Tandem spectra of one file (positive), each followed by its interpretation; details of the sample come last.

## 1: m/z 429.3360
81.0701:373[C6H9+] 93.0699:256[C7H9+] 95.0855:513[C7H11+] 105.0700:367[C8H9+] 107.0856:484[C8H11+] 109.1012:398[C8H13+] 119.0857:460[C9H11+] 121.1011:414 133.0648:999 133.1013:328[C10H13+] 135.1168:249[C10H15+] 145.1012:321[C11H13+] 147.1169:373[C11H15+] 149.1327:283[C11H17+] 159.1171:412[C12H15+] 161.1327:465[C12H17+] 163.1481:253[C12H19+] 173.1326:387[C13H17+] 175.1479:299[C13H19+] 179.1427:204 185.1324:176 187.1483:237[C14H19+] 189.1639:176[C14H21+] 201.1641:208[C15H21+] 205.1588:495[C14H21O+] 353.2468:195 357.2708:227 411.3303:212
Result: Level 3: related to the [M+H-H2O]+ ion of Asiatic Acid, CC1CCC2(C(=O)O)CCC3(C)C(=CCC4C5(C)CC(O)C(O)C(C)(CO)C5CCC43C)C2C1C, with -C2H2O (-42.0106 Da). (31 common, 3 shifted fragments) That gives C28H45O3+. The formula is firmer than the structure. Elutes at 4.1 min.

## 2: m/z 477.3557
81.0702:543[C6H9+] 93.0698:429[C7H9+] 95.0855:952[C7H11+] 105.0699:458[C8H9+] 107.0855:630[C8H11+] 109.1011:565[C8H13+] 119.0855:692[C9H11+] 121.1012:622 131.0854:344[C10H11+] 133.1011:624[C10H13+] 135.1170:434[C10H15+] 145.1017:425[C11H13+] 147.1171:622[C11H15+] 149.0960:302[C10H13O+] 149.1325:480[C11H17+] 159.1169:999[C12H15+] 161.1327:632[C12H17+] 171.1166:302[C13H15+] 173.1324:789[C13H17+] 175.1485:650[C13H19+] 187.1482:698[C14H19+] 199.1479:323[C15H19+] 201.1637:425[C15H21+] 213.1632:330[C16H21+] 217.1590:326[C15H21O+] 231.1747:317[C16H23O+] 383.2939:480[C26H39O2+] 423.3243:362[C29H43O2+]
Result: Ion formula C29H49O5+; adduct and structure open. Elutes at 4.2 min.

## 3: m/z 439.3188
81.0701:458[C6H9+] 93.0699:318[C7H9+] 95.0856:799[C7H11+] 105.0698:365[C8H9+] 107.0856:583[C8H11+] 109.1013:385[C8H13+] 119.0856:511[C9H11+] 121.1011:441 133.1013:429[C10H13+] 145.1012:574[C11H13+] 147.1169:476[C11H15+] 149.0961:659 149.1324:301[C11H17+] 157.1014:350[C12H13+] 159.1169:999[C12H15+] 160.1203:677 161.1329:368[C12H17+] 171.1168:333[C13H15+] 173.1325:699[C13H17+] 175.1485:628[C13H19+] 176.1517:323 185.1326:335[C14H17+] 187.1483:897[C14H19+] 188.1519:450 189.1643:427[C14H21+] 199.1485:278[C15H19+] 201.1639:414[C15H21+] 439.3175:373[precursor]
Result: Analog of 3-Hydroxy-11-ursen-28,13-olide (CC1CCC23CCC4(C)C5(C)CCC6C(C)(C)C(O)CCC6(C)C5C=CC4(OC2=O)C3C1C); mass difference -16.0313, -CH4. 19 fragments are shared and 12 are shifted. Ion C29H43O3+, neutral C29H42O3. The scaffold is a hypothesis. Elutes at 4.2 min.

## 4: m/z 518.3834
81.0699:317[C6H9+] 95.0855:489[C7H11+] 105.0700:235[C8H9+] 107.0856:404[C8H11+] 119.0857:315[C9H11+] 121.1012:391 133.1012:325[C10H13+] 142.9387:360 145.0610:242 145.1014:476[C11H13+] 147.1169:384[C11H15+] 157.1011:243[C12H13+] 159.1167:443[C12H15+] 161.1325:355[C12H17+] 173.1327:368[C13H17+] 175.1481:280[C13H19+] 185.1327:236[C14H17+] 187.1484:474[C14H19+] 199.1483:366[C15H19+] 201.1635:277[C15H21+] 367.3004:999[C26H39O+] 368.3030:297 385.3095:504[C26H41O2+] 393.1281:327 437.3053:257[C29H41O3+] 465.2973:242 483.3149:333 492.4037:324
Result: Ion formula C31H52NO5+; adduct and structure open. This ion alone may not settle the call. Elutes at 4.3 min.

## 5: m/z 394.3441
72.0447:31 72.0811:63[C4H10N+] 81.0702:49[C6H9+] 95.0854:52[C7H11+] 100.0757:999[C5H10NO+] 101.0789:41 107.0856:31 109.1012:32 119.0857:33 135.1170:22 145.1015:32 147.1165:24 161.1329:29 171.1496:38 278.2473:98[C18H32NO+] 358.2825:25 377.3203:47 394.3432:877[precursor]
Result: C23H44N3O2+; most likely C23H43N3O2 as [M+H]+. No structure assigned. Elutes at 4.3 min.
Possible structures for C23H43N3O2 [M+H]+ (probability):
CCCCCC=CCC=CCCCC(=O)NCCCCNCCCNC(C)=O (in silico): 0.15
other: 0.85

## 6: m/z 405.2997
59.0609:138 81.0701:258[C6H9+] 93.0698:115[C7H9+] 95.0856:230[C7H11+] 105.0701:138[C8H9+] 107.0855:186[C8H11+] 109.1014:179[C8H13+] 115.0754:277[C6H11O2+] 119.0854:146[C9H11+] 121.1012:178 133.1012:230[C10H13+] 135.1167:198[C10H15+] 145.1017:135[C11H13+] 147.1168:304[C11H15+] 149.1328:126[C11H17+] 159.1169:360[C12H15+] 161.1326:404[C12H17+] 173.1330:188[C13H17+] 175.1485:107[C13H19+] 185.1337:110[C14H17+] 199.1484:177[C15H19+] 213.1637:175[C16H21+] 319.2414:125[C24H31+] 337.2514:305[C24H33O+] 355.2635:148[C24H35O2+] 369.2788:999[C25H37O2+] 370.2820:312 387.2893:273[C25H39O3+]
Result: Ion formula C25H41O4+; adduct and structure open. Likely class: Steroids and steroid derivatives. Elutes at 4.6 min.

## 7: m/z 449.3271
81.0700:145[C6H9+] 83.0857:108[C6H11+] 95.0854:191[C7H11+] 97.1011:214[C7H13+] 107.0854:146[C8H11+] 109.1012:170[C8H13+] 119.0857:110[C9H11+] 121.1013:115 133.0648:999[C9H9O+] 134.0681:144 135.1168:146[C10H15+] 140.0682:120 143.0853:158[C11H11+] 145.1015:265[C11H13+] 157.1014:199[C12H13+] 159.1170:224[C12H15+] 171.1168:99[C13H15+] 173.1326:101[C13H17+] 211.1478:115[C16H19+] 225.1638:154[C17H21+] 253.1945:140 271.2056:170[C19H27O+] 297.1334:228 377.2835:156[C27H37O+] 395.2937:588[C27H39O2+] 396.2978:191 413.3049:822[C27H41O3+] 414.3084:274
Result: Tentative composition C27H45O5+. Likely class: Steroids and steroid derivatives. Elutes at 4.6 min.

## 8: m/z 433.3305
60.0449:248 81.0700:485[C6H9+] 93.0698:281[C7H9+] 95.0857:882[C7H11+] 107.0854:656[C8H11+] 109.1011:318[C8H13+] 119.0853:678[C9H11+] 121.1010:376 131.0852:227[C10H11+] 133.0643:244[C9H9O+] 133.1014:415[C10H13+] 135.0801:262[C9H11O+] 135.1169:452[C10H15+] 137.0464:379 145.1011:453[C11H13+] 147.1164:365[C11H15+] 149.1327:310[C11H17+] 159.1173:358[C12H15+] 161.1328:374[C12H17+] 187.1478:215[C14H19+] 223.1698:519[C14H23O2+] 227.1788:239[C17H23+] 249.1850:450[C16H25O2+] 357.2787:493[C24H37O2+] 397.3099:999[C27H41O2+] 398.3138:314 415.3209:821[C27H43O3+] 416.3234:252
Result: Ion formula C27H45O4+; adduct and structure open. Elutes at 4.6 min.
Possible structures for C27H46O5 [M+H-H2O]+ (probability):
1beta,3alpha,7alpha-trihydroxy-5beta-cholestan-26-oic acid, CC(CCCC(C)C1CCC2C3C(O)CC4CC(O)CC(O)C4(C)C3CCC12C)C(=O)O: 0.10
other: 0.90

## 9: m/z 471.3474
81.0701:428[C6H9+] 93.0700:307[C7H9+] 95.0856:999[C7H11+] 105.0700:421[C8H9+] 107.0856:656[C8H11+] 109.1013:610[C8H13+] 119.0856:652[C9H11+] 121.1012:605 133.1013:487[C10H13+] 135.1167:369[C10H15+] 145.1011:540[C11H13+] 147.1168:559[C11H15+] 149.1326:310[C11H17+] 159.1170:708[C12H15+] 161.1326:647[C12H17+] 163.1481:324[C12H19+] 173.1326:546[C13H17+] 175.1482:837[C13H19+] 177.1639:300[C13H21+] 185.1326:232[C14H17+] 187.1481:545[C14H19+] 189.1636:390[C14H21+] 199.1483:251[C15H19+] 201.1638:471[C15H21+] 205.1588:804[C14H21O+] 215.1797:369[C16H23+] 221.1536:284[C14H21O2+] 453.3404:543
Result: C30H47O4+; most likely C30H46O4 as [M+H]+. No structure assigned. Likely class: Prenol lipids. Elutes at 4.8 min.
Possible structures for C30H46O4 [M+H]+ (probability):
C=C(C)C1CCC2(C(=O)O)CCC3(C)C(CCC4C5(C)CCC(=O)C(C)(C)C5C(O)CC43C)C12: 0.10
Gypsogenin, CC1(C)CCC2(C(=O)O)CCC3(C)C(=CCC4C5(C)CCC(O)C(C)(C=O)C5CCC43C)C2C1: 0.07
other: 0.83

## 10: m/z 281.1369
55.0548:30 57.0340:120[C3H5O+] 61.0289:82[C2H5O2+] 69.0339:397[C4H5O+] 71.0495:24 81.0337:47[C5H5O+] 83.0493:111[C5H7O+] 85.0285:108[C4H5O2+] 87.0442:23 91.0390:76[C3H7O3+] 99.0442:29 107.0856:488[C8H11+] 108.0889:42 111.0441:103[C6H7O2+] 119.0856:83[C9H11+] 129.0547:94[C6H9O3+] 135.0804:999[C9H11O+] 136.0839:97 147.0652:76[C6H11O4+]
Result: Ion formula C15H21O5+; adduct and structure open. Elutes at 4.8 min.
Possible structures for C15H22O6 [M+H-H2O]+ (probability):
Cc1ccc(C2OC(CO)C(O)C(C(O)CO)O2)cc1C: 0.27
Cc1ccc(C2OCC(O)C(C(O)C(O)CO)O2)cc1C: 0.09
Cc1ccc(C2OCC(O)C(C(O)C(O)CO)O2)c(C)c1: 0.07
other: 0.57

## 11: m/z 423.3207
69.0702:224[C5H9+] 81.0699:190[C6H9+] 93.0699:130[C7H9+] 95.0855:245[C7H11+] 105.0699:103[C8H9+] 107.0857:232[C8H11+] 109.1010:195[C8H13+] 114.0915:365[C6H12NO+] 119.0857:211[C9H11+] 121.1013:192 123.0804:115[C8H11O+] 131.1180:179[C6H15N2O+] 133.1011:212[C10H13+] 145.1015:160[C11H13+] 147.1166:134[C11H15+] 149.0961:551[C10H13O+] 149.1327:107[C11H17+] 151.0754:277[C9H11O2+] 159.1174:136[C12H15+] 161.1330:167[C12H17+] 163.0754:230[C10H11O2+] 173.1323:120[C13H17+] 175.1115:108[C12H15O+] 189.1269:162[C13H17O+] 275.1990:214[C18H27O2+] 282.2790:347[C18H36NO+] 405.3113:999[C24H41N2O3+] 406.3143:333
Result: Ion formula C24H43N2O4+; adduct and structure open. Elutes at 4.9 min.

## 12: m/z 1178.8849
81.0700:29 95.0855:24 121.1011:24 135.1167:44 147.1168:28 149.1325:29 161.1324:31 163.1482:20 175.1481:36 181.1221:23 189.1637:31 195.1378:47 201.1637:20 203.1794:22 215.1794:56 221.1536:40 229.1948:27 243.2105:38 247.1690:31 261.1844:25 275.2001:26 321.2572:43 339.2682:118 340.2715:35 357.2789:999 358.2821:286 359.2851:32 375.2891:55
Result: Unassigned. Elutes at 5.0 min.

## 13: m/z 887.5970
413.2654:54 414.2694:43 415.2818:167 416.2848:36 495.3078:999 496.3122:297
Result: Unknown. Elutes at 5.0 min.

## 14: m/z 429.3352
69.0702:257[C5H9+] 81.0701:414[C6H9+] 84.0446:222 95.0856:537[C7H11+] 97.0648:311[C6H9O+] 105.0699:255[C8H9+] 107.0856:365[C8H11+] 109.1012:451[C8H13+] 119.0857:999[C9H11+] 121.1012:395 130.0499:697 131.1178:227 133.1012:633[C10H13+] 135.0806:275[C9H11O+] 135.1166:316[C10H15+] 145.1012:348[C11H13+] 147.1167:296[C11H15+] 148.0605:797 149.0961:357[C10H13O+] 159.1169:410[C12H15+] 161.1326:406[C12H17+] 173.1324:220[C13H17+] 175.1121:545[C12H15O+] 175.1484:308[C13H19+] 187.1480:239[C14H19+] 189.1637:229[C14H21+] 411.3223:880 412.3287:234
Result: Ion formula C28H45O3+; adduct and structure open. Elutes at 5.1 min.
Possible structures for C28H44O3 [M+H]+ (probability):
Ergosterol peroxide, CC(C)C(C)C=CC(C)C1CCC2C1(C)CCC1C23C=CC2(CC(O)CCC12C)OO3: 0.18
C=C(CCC(C)C1CCC2C3C(=O)C=C4CC(O)CCC4(C)C3CCC12C)C(C)(C)O: 0.08
other: 0.74

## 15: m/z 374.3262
67.0547:454[C5H7+] 69.0703:348[C5H9+] 74.0968:241[C4H12N+] 81.0701:986[C6H9+] 83.0857:272[C6H11+] 86.0601:624[C4H8NO+] 90.0550:437[C3H8NO2+] 93.0697:467[C7H9+] 95.0855:999[C7H11+] 107.0857:292[C8H11+] 109.1014:594[C8H13+] 119.0858:333[C9H11+] 121.1013:425 123.1166:298[C9H15+] 132.0656:853[C5H10NO3+] 133.1009:280[C10H13+] 135.1170:406[C10H15+] 149.0961:923[C10H13O+] 159.1171:266[C12H15+] 161.1325:325[C12H17+] 163.0754:430 279.2313:672[C18H31O2+] 297.2425:283[C18H33O3+] 310.3099:306[C20H40NO+] 333.2033:543 355.2615:468 356.3157:511[C21H42NO3+] 374.3287:725[precursor]
Result: Tentative composition C21H44NO4+. Elutes at 5.1 min.

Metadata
Sample origin: Mus musculus
Instrument: Q Exactive
Study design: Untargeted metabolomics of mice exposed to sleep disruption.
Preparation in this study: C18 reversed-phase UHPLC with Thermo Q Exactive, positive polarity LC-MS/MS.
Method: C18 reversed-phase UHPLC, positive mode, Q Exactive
Strain: C57BL/6N
Treatment: sleep disruption (group not specified)
Dataset: ONR MouseStudy
Accession: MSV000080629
